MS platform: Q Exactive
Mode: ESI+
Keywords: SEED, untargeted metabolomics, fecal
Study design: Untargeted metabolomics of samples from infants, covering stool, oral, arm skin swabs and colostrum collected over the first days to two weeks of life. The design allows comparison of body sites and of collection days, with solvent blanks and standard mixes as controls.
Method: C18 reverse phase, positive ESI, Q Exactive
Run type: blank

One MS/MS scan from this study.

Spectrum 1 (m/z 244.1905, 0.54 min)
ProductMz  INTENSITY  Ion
244.1905   100        precursor
144.1020   61         C7H14NO2+
87.0441    24         C4H7O2+
104.0706   19         C4H10NO2+
220.9066   9
81.0704    8          C6H9+
97.0646    8          C6H9O+
85.0649    7          C5H9O+
161.0961   7
209.1173   7
207.1008   6
83.0856    6          C6H11+
95.0492    6          C6H7O+
71.0858    6          C5H11+
95.0859    6          C7H11+
67.0549    6          C5H7+
114.8656   6
198.9891   6
123.0805   6          C8H11O+
53.9204    5
123.1169   5          C9H15+
107.1278   5
Assignment: The ion is C13H26NO3+.
Ranked candidates for C13H25NO3 [M+H]+: CC1(C)CC(O)CC(C)(C)N1CCCC(=O)O: 0.10; none of these: 0.90
